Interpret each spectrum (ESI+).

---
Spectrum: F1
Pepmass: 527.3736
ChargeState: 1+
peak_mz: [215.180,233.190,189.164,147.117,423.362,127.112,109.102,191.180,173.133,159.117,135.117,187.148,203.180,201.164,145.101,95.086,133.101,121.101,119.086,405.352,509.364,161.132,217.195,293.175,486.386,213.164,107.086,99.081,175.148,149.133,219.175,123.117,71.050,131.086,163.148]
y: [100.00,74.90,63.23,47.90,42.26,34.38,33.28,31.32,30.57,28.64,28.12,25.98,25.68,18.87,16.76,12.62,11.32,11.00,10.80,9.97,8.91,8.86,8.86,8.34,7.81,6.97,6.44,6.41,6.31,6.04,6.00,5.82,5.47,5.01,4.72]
assignment: ["C16H23+","C16H25O+","C14H21+","C11H15+","C30H47O+","C8H15O+","C8H13+","C14H23+","C13H17+","C12H15+","C10H15+","C14H19+","C15H23+","C15H21+","C11H13+","C7H11+","C10H13+","C9H13+","C9H11+","C30H45+","C33H49O4+ (H2O lost)","C12H17+","C16H25+","C17H25O4+",null,"C16H21+","C8H11+","C6H11O+","C13H19+","C11H17+","C15H23O+","C9H15+","C4H7O+","C10H11+","C12H19+"]
Ion formula C33H51O5+; adduct and structure open. Observed at 506 s.

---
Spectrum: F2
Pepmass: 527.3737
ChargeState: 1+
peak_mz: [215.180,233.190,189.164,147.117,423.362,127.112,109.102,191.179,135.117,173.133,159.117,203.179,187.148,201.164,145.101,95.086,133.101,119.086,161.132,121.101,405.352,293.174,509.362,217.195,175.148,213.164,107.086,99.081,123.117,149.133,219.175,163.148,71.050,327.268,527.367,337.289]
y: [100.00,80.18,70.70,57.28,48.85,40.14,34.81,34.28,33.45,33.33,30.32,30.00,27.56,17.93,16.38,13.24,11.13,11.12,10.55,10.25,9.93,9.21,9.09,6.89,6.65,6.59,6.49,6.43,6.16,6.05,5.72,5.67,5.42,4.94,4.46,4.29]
assignment: ["C16H23+","C16H25O+","C14H21+","C11H15+","C30H47O+","C8H15O+","C8H13+","C14H23+","C10H15+","C13H17+","C12H15+","C15H23+","C14H19+","C15H21+","C11H13+","C7H11+","C10H13+","C9H11+","C12H17+","C9H13+","C30H45+","C17H25O4+","C33H49O4+ (H2O lost)","C16H25+","C13H19+","C16H21+","C8H11+","C6H11O+","C9H15+","C11H17+","C15H23O+","C12H19+","C4H7O+","C23H35O+",null,"C25H37+"]
Ion formula C33H51O5+; adduct and structure open. Observed at 507 s.

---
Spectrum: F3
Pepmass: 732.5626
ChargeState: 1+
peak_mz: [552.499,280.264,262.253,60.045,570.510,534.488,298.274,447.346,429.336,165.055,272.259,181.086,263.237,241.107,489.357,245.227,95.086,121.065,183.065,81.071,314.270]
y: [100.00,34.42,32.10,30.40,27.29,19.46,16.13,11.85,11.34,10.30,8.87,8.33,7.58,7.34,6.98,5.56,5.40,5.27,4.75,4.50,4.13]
assignment: ["C34H66NO4+","C18H34NO+","C18H32N+","C2H6NO+","C34H68NO5+","C34H64NO3+","C18H36NO2+",null,null,"C9H9O3+","C16H34NO2+","C10H13O3+","C18H31O+","C12H17O5+",null,"C18H29+","C7H11+","C8H9O+","C9H11O4+","C6H9+","C18H36NO3+"]
Likely formula C40H77NO10 ([M+H]+, ion C40H78NO10+). Likely class: Sphingolipids. Observed at 507 s.

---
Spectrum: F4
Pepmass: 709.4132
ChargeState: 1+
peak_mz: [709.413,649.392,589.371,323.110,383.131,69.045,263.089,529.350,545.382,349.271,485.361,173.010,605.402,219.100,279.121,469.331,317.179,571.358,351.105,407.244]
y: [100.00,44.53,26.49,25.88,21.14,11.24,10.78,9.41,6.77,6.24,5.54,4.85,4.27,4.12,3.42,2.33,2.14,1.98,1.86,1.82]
assignment: ["C36H62NaO12+ (precursor)","C34H58NaO10+ (C2H4O2 lost)",null,"C14H20NaO7+","C16H24NaO9+",null,"C12H16NaO5+","C30H50NaO6+",null,"C20H38NaO3+",null,null,"C33H58NaO8+","C11H16NaO3+","C13H20NaO5+","C28H46NaO4+",null,null,"C15H20NaO8+","C23H35O6+"]
Likely formula C36H62O12 ([M+Na]+, ion C36H62NaO12+). Observed at 505 s.

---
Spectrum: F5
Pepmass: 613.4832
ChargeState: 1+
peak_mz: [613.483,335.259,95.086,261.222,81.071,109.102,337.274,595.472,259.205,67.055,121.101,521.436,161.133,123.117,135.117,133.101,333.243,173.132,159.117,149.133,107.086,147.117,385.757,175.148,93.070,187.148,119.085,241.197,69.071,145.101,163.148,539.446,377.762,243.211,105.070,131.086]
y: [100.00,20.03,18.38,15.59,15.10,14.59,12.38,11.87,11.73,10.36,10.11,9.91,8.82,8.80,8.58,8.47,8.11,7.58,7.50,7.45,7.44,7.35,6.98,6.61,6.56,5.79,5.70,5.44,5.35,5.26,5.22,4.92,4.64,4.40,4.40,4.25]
assignment: ["C39H65O5+ (precursor)","C21H35O3+","C7H11+","C18H29O+","C6H9+","C8H13+","C21H37O3+","C39H63O4+ (H2O lost)","C18H27O+","C5H7+","C9H13+","C36H57O2+ (C3H8O3 lost)","C12H17+","C9H15+","C10H15+","C10H13+","C21H33O3+","C13H17+","C12H15+","C11H17+","C8H11+","C11H15+",null,"C13H19+","C7H9+","C14H19+","C9H11+",null,"C5H9+","C11H13+","C12H19+","C36H59O3+ (C3H6O2 lost)",null,"C18H27+","C8H9+","C10H11+"]
Likely formula C39H64O5 ([M+H]+, ion C39H65O5+). Likely class: Glycerolipids. Observed at 506 s.

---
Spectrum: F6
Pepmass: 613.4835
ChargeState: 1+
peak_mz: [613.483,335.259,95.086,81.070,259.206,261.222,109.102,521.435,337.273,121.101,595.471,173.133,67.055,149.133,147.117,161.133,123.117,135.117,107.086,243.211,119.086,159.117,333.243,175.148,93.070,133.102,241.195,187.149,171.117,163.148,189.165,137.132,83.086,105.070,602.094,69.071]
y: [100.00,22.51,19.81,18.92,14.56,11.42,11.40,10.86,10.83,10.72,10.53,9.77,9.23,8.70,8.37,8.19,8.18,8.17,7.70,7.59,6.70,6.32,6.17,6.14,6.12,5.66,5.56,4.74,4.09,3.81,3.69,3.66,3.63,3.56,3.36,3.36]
assignment: ["C39H65O5+ (precursor)","C21H35O3+","C7H11+","C6H9+","C18H27O+","C18H29O+","C8H13+","C36H57O2+ (C3H8O3 lost)","C21H37O3+","C9H13+","C39H63O4+ (H2O lost)","C13H17+","C5H7+","C11H17+","C11H15+","C12H17+","C9H15+","C10H15+","C8H11+","C18H27+","C9H11+","C12H15+","C21H33O3+","C13H19+","C7H9+","C10H13+","C18H25+","C14H19+","C13H15+","C12H19+",null,"C10H17+","C6H11+","C8H9+",null,"C5H9+"]
Likely formula C39H64O5 ([M+H]+, ion C39H65O5+). Likely class: Glycerolipids. Observed at 508 s.

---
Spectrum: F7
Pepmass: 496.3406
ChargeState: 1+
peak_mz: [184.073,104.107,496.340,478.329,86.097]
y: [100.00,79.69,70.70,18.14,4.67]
assignment: ["C5H15NO4P+","C5H14NO+","C24H51NO7P+ (precursor)","C24H49NO6P+ (H2O lost)","C5H12N+"]
Level 3: LPC 16:0 | C24H50NO7P | [M+H]+. Branching and the place of the chain on the backbone are not determined. Observed at 508 s.

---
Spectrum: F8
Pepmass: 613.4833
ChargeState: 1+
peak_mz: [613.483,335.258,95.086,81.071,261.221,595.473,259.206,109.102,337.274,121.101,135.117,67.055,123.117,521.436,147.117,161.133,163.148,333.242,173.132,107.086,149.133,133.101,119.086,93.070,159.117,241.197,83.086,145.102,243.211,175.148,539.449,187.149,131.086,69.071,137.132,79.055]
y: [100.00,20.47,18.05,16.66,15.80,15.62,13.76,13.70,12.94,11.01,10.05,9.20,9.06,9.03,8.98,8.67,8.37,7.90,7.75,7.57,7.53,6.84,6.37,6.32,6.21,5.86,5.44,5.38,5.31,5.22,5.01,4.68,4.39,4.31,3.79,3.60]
assignment: ["C39H65O5+ (precursor)","C21H35O3+","C7H11+","C6H9+","C18H29O+","C39H63O4+ (H2O lost)","C18H27O+","C8H13+","C21H37O3+","C9H13+","C10H15+","C5H7+","C9H15+","C36H57O2+ (C3H8O3 lost)","C11H15+","C12H17+","C12H19+","C21H33O3+","C13H17+","C8H11+","C11H17+","C10H13+","C9H11+","C7H9+","C12H15+",null,"C6H11+","C11H13+","C18H27+","C13H19+","C36H59O3+ (C3H6O2 lost)","C14H19+","C10H11+","C5H9+","C10H17+","C6H7+"]
Likely formula C39H64O5 ([M+H]+, ion C39H65O5+). Likely class: Glycerolipids. Observed at 507 s.

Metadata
Species: Betula populifolia
Instrument: Orbitrap Fusion
Material: stem
Setting: botanical garden, adult live plants
Title: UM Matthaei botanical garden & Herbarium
